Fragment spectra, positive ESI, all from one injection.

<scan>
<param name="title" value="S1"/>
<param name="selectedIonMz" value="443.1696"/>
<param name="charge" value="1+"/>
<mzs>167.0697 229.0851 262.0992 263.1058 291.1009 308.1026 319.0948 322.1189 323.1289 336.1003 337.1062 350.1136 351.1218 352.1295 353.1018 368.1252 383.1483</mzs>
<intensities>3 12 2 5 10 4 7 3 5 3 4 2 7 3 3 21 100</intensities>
<assignment>"" "C14H13O3+" "" "C18H15O2+" "C19H15O3+" "" "" "" "C20H19O4+" "" "C20H17O5+" "" "C21H19O5+ loss of C3H8O3" "" "" "C21H20O6+•" "C22H23O6+ loss of C2H4O2"</assignment>
</scan>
The ion is C24H27O8+. RT = 4.6 min

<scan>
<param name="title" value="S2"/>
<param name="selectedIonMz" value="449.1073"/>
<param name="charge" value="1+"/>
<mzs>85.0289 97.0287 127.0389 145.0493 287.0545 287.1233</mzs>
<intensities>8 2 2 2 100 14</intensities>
<assignment>"C4H5O2+" "C5H5O2+" "C6H7O3+" "C6H9O4+" "C15H11O6+" ""</assignment>
</scan>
[M+H]+, C21H20O11, O=c1c(OC2OC(CO)C(O)C(O)C2O)c(-c2ccc(O)cc2)oc2cc(O)cc(O)c12, Kaempferol-3-O-glucoside [level 2] The isomer Kaempferol-4'-glucoside (O=c1c(O)c(-c2ccc(OC3OC(CO)C(O)C(O)C3O)cc2)oc2cc(O)cc(O)c12) fits about as well. RT = 4.6 min

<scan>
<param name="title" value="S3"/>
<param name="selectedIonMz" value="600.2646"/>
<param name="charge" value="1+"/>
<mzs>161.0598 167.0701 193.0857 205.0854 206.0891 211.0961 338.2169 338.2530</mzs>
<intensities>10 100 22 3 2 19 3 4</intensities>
<assignment>"C10H9O2+" "C9H11O3+" "C11H13O3+" "" "" "C11H15O4+" "" ""</assignment>
</scan>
C28H42NO13+; most likely C28H38O13 as [M+NH4]+. No structure assigned. RT = 4.6 min.
Chance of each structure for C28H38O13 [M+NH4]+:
- COc1cc(C=CCO)cc(OC)c1OC(CO)Cc1cc(OC)c(OC2OC(CO)C(O)C(O)C2O)c(OC)c1 (in silico), p=0.07
- COc1cc(CC(COC2OC(CO)C(O)C(O)C2O)Oc2c(OC)cc(C=CCO)cc2OC)cc(OC)c1O (in silico), p=0.04
- none of these, p=0.89

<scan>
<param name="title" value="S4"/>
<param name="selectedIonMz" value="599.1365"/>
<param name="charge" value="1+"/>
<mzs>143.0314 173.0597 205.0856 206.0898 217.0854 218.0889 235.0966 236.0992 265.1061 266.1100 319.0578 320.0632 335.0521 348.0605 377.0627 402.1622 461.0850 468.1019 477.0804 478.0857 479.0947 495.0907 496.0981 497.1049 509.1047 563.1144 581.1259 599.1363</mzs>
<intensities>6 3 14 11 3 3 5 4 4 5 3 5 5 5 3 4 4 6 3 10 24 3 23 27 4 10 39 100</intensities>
<assignment>"C4H8NaO4+" "C11H9O2+" "C12H13O3+" "" "C13H13O3+" "" "C13H15O4+" "" "" "C21H14+•" "C17H12NaO5+" "" "C17H12NaO6+" "C18H13NaO6+•" "C19H14NaO7+" "" "C23H18NaO9+" "C22H21NaO10+•" "" "C23H19NaO10+•" "C23H20NaO10+" "" "C23H21NaO11+•" "C23H22NaO11+" "C24H22NaO11+ loss of C3H6O3" "" "C27H26NaO13+ loss of H2O" "C27H28NaO14+ precursor"</assignment>
</scan>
C27H28NaO14+; most likely C27H28O14 as [M+Na]+. No structure assigned. RT = 4.7 min

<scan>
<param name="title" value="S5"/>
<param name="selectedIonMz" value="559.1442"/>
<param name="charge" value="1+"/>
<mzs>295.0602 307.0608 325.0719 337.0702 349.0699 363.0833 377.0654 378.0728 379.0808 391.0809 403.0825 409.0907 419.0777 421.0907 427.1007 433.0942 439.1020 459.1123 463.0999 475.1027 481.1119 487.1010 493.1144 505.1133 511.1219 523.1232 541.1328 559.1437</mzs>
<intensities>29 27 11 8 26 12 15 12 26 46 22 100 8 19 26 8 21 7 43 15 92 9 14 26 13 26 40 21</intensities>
<assignment>"C17H11O5+" "C18H11O5+" "C18H13O6+" "C19H13O6+" "C20H13O6+" "" "C21H13O7+" "C21H14O7+•" "C21H15O7+" "C22H15O7+" "" "C22H17O8+" "" "C23H17O8+" "" "" "C23H19O9+" "C19H23O13+" "" "C26H19O9+ loss of CH8O4" "C25H21O10+ loss of C2H6O3" "C27H19O9+ loss of H8O4" "C26H21O10+ loss of CH6O3" "C27H21O10+ loss of 3 H2O" "C26H23O11+ loss of CH4O2" "C27H23O11+ loss of 2 H2O" "C27H25O12+ loss of H2O" "C27H27O13+ precursor"</assignment>
</scan>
The ion is C27H27O13+. RT = 4.7 min

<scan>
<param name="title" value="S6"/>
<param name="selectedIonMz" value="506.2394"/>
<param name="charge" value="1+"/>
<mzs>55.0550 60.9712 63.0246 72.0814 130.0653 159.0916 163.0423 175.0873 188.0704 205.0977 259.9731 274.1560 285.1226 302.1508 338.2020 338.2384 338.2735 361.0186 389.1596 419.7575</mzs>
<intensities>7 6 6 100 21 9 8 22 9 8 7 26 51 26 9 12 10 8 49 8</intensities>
<assignment>"C4H7+" "" "" "C4H10N+" "C9H8N+" "C10H11N2+" "" "C10H11N2O+" "C11H10NO2+" "C11H13N2O2+" "" "C15H20N3O2+" "C16H17N2O3+" "C16H20N3O3+" "" "" "" "" "C22H21N4O3+" ""</assignment>
</scan>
C27H32N5O5+; most likely C27H31N5O5 as [M+H]+. No structure assigned. RT = 4.7 min

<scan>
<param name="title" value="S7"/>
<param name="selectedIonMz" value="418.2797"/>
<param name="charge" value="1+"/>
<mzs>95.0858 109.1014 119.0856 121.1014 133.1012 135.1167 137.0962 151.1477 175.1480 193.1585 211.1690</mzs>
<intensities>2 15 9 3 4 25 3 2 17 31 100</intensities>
<assignment>"" "C8H13+" "C9H11+" "" "C10H13+" "C10H15+" "" "" "C13H19+" "C13H21O+" "C13H23O2+"</assignment>
</scan>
The ion is C21H40NO7+. RT = 4.8 min

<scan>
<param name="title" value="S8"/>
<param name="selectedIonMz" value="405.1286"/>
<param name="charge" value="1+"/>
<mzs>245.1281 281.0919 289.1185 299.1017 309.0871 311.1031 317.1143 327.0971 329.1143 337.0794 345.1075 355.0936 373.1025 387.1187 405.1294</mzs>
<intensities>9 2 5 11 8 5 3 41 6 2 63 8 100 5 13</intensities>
<assignment>"C14H17N2O2+" "" "C15H17N2O4+" "C16H15N2O4+" "C17H13N2O4+ loss of C2H8O4" "C17H15N2O4+ loss of C2H6O4" "" "C17H15N2O5+ loss of C2H6O3" "C17H17N2O5+ loss of C2H4O3" "" "C17H17N2O6+ loss of C2H4O2" "C18H15N2O6+ loss of CH6O2" "C18H17N2O7+ loss of CH4O" "C19H19N2O7+ loss of H2O" "C19H21N2O8+ precursor"</assignment>
</scan>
C19H21N2O8+; most likely C19H20N2O8 as [M+H]+. No structure assigned. RT = 4.8 min

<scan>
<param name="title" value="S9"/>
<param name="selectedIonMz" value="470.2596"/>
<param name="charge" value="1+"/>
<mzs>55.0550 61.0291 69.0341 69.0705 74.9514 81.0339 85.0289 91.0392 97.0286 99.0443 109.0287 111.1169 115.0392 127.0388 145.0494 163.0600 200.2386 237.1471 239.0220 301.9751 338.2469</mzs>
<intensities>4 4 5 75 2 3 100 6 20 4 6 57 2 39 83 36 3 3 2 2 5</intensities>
<assignment>"C4H7+" "" "C4H5O+" "C5H9+" "" "" "C4H5O2+" "C3H7O3+" "C5H5O2+" "C5H7O2+" "C6H5O2+" "C8H15+" "" "C6H7O3+" "C6H9O4+" "C6H11O5+" "" "" "" "" ""</assignment>
</scan>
C20H40NO11+; most likely C20H36O11 as [M+NH4]+. No structure assigned. RT = 4.8 min

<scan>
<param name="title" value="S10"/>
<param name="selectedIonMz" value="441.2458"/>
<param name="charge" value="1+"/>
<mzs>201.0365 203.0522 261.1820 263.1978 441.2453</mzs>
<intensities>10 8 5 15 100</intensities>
<assignment>"C6H10NaO6+" "C6H12NaO6+" "C15H26NaO2+" "C15H28NaO2+" "C21H38NaO8+ precursor"</assignment>
</scan>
C21H38NaO8+; most likely C21H38O8 as [M+Na]+. No structure assigned. RT = 4.9 min

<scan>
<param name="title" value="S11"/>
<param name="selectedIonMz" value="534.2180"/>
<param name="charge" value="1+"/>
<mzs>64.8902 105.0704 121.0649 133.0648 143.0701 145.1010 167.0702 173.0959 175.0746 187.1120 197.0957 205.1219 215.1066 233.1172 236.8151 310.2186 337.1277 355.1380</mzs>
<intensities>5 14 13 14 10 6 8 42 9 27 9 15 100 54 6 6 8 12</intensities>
<assignment>"" "C8H9+" "C8H9O+" "C9H9O+" "C7H11O3+" "C11H13+" "C9H11O3+" "C12H13O+" "C11H11O2+" "C13H15O+" "C14H13O+" "C13H17O2+" "C14H15O2+" "C14H17O3+" "" "" "C17H21O7+" "C17H23O8+"</assignment>
</scan>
C23H36NO13+; most likely C23H32O13 as [M+NH4]+. No structure assigned. RT = 4.9 min

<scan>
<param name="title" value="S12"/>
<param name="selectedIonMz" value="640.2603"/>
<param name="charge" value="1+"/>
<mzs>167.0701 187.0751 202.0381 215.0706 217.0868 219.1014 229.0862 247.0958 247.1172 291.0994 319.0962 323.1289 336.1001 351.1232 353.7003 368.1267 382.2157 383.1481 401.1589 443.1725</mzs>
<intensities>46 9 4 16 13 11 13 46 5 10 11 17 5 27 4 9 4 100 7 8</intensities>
<assignment>"C9H11O3+" "C12H11O2+" "" "C13H11O3+" "C13H13O3+" "C13H15O3+" "C14H13O3+" "C14H15O4+" "C11H19O6+" "" "C20H15O4+" "C20H19O4+" "" "C21H19O5+" "" "" "C27H28NO+" "C22H23O6+" "C22H25O7+" ""</assignment>
</scan>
C30H42NO14+; most likely C30H38O14 as [M+NH4]+. No structure assigned. RT = 4.9 min.
Chance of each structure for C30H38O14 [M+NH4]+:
- COc1cc(C2OCC3C(c4cc(OC)c(OC5OC(COC(C)=O)C(O)C(O)C5O)c(OC)c4)OCC23)cc(OC)c1O, p=0.12
- none of these, p=0.88

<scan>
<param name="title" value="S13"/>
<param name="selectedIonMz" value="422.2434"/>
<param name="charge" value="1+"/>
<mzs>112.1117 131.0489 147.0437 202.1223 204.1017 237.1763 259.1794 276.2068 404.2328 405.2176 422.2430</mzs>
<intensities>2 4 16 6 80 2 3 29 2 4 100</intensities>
<assignment>"" "C9H7O+" "C9H7O2+" "C13H16NO+" "C12H14NO2+" "" "" "C16H26N3O+" "" "C25H29N2O3+ loss of NH3" "C25H32N3O3+ precursor"</assignment>
</scan>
C25H32N3O3+; most likely C25H31N3O3 as [M+H]+. No structure assigned. RT = 4.9 min

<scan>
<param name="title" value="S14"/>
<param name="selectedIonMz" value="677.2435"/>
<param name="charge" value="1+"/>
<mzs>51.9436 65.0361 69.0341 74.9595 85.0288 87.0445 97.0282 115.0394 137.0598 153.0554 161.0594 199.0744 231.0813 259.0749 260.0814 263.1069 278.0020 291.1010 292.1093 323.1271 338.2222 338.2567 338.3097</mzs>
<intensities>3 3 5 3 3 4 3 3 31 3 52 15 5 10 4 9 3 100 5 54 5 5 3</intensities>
<assignment>"" "" "C4H5O+" "" "" "C4H7O2+" "" "" "C8H9O2+" "" "C10H9O2+" "" "C17H11O+" "C18H11O2+" "" "C18H15O2+" "" "C19H15O3+" "" "C20H19O4+" "" "" ""</assignment>
</scan>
The ion is C33H41O15+. Likely class: 2-arylbenzofuran flavonoids. RT = 4.9 min

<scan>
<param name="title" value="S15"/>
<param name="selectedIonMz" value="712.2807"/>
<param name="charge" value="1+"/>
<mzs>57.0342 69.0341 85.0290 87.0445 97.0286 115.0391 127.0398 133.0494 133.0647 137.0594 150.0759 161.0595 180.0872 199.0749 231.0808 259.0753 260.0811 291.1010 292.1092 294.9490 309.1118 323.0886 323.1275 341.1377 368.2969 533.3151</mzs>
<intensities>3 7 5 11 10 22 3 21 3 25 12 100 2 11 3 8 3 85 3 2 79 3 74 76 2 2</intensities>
<assignment>"" "C4H5O+" "C4H5O2+" "C4H7O2+" "C5H5O2+" "C5H7O3+" "" "C5H9O4+" "" "C8H9O2+" "C5H12NO4+" "C10H9O2+" "" "C13H11O2+" "" "C18H11O2+" "" "C19H15O3+" "" "" "C19H17O4+" "" "C20H19O4+" "C20H21O5+" "" ""</assignment>
</scan>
C33H46NO16+; most likely C33H42O16 as [M+NH4]+. No structure assigned. RT = 4.9 min

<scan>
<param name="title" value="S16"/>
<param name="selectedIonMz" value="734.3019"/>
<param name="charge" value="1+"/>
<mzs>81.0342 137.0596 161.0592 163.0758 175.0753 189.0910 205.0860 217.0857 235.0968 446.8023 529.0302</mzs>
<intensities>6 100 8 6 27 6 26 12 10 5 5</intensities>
<assignment>"C5H5O+" "C8H9O2+" "C10H9O2+" "C10H11O2+" "C11H11O2+" "C12H13O2+" "C12H13O3+" "C13H13O3+" "C13H15O4+" "" ""</assignment>
</scan>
C36H48NO15+; most likely C36H44O15 as [M+NH4]+. No structure assigned. RT = 5.0 min

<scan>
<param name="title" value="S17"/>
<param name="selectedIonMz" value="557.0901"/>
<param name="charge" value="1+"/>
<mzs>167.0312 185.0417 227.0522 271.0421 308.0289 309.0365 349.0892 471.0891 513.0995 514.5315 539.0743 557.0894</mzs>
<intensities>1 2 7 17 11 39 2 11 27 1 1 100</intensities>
<assignment>"C6H8NaO4+" "C6H10NaO5+" "C8H12NaO6+" "C9H12NaO8+" "C15H9NaO6+•" "C15H10NaO6+" "" "C21H20NaO11+ loss of C3H2O3" "C23H22NaO12+ loss of CO2" "" "" "C24H22NaO14+ precursor"</assignment>
</scan>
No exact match. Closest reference: Quercetin 3-O-malonylglucoside, O=C(O)CC(=O)OCC1OC(Oc2c(-c3ccc(O)c(O)c3)oc3cc(O)cc(O)c3c2=O)C(O)C(O)C1O ([M+Na]+ 573.0851), shifted by -15.9949 (-O). Formula C24H22O14, [M+Na]+. Treat the relationship as a lead only. RT = 5.0 min

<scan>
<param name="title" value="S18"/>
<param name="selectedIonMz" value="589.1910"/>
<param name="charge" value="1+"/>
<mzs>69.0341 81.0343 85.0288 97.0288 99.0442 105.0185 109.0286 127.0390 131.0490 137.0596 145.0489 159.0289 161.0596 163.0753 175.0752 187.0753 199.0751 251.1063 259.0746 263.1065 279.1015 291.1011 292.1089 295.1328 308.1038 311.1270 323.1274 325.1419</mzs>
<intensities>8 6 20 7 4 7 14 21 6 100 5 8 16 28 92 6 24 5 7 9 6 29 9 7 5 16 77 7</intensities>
<assignment>"C4H5O+" "C5H5O+" "C4H5O2+" "C5H5O2+" "C5H7O2+" "C3H5O4+" "C6H5O2+" "C6H7O3+" "C9H7O+" "C8H9O2+" "C6H9O4+" "C6H7O5+" "C10H9O2+" "C10H11O2+" "C11H11O2+" "C12H11O2+" "C13H11O2+" "C17H15O2+" "C18H11O2+" "C18H15O2+" "C18H15O3+" "C19H15O3+" "" "C19H19O3+" "" "C19H19O4+" "C20H19O4+" ""</assignment>
</scan>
The ion is C29H33O13+. RT = 5.0 min

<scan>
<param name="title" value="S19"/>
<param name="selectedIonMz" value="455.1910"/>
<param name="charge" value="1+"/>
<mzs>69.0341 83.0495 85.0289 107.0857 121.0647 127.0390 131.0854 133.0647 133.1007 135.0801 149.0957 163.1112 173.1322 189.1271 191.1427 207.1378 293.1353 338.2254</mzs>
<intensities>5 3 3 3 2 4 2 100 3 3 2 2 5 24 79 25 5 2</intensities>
<assignment>"C4H5O+" "" "" "" "" "" "" "C9H9O+" "" "" "" "" "C13H17+" "C13H17O+" "C13H19O+" "C13H19O2+" "" ""</assignment>
</scan>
Best ion formula, uncertain: C22H31O10+. RT = 5.0 min

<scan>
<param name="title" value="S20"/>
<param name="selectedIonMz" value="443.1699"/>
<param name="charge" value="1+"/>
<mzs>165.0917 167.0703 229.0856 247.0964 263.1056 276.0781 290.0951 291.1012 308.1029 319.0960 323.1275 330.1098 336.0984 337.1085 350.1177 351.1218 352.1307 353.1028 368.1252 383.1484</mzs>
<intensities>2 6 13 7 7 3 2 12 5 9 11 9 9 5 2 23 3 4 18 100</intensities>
<assignment>"" "C9H11O3+" "C14H13O3+" "C14H15O4+" "" "" "" "C19H15O3+" "" "" "C20H19O4+" "" "" "" "" "C21H19O5+ loss of C3H8O3" "" "C20H17O6+ loss of C4H10O2" "C21H20O6+•" "C22H23O6+ loss of C2H4O2"</assignment>
</scan>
The ion is C24H27O8+. RT = 5.1 min

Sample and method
Organism or sample type: Thunbergia mysorensis
Acquired on: Orbitrap Fusion
Setting: botanical garden, adult live plants
Material: leaf
Data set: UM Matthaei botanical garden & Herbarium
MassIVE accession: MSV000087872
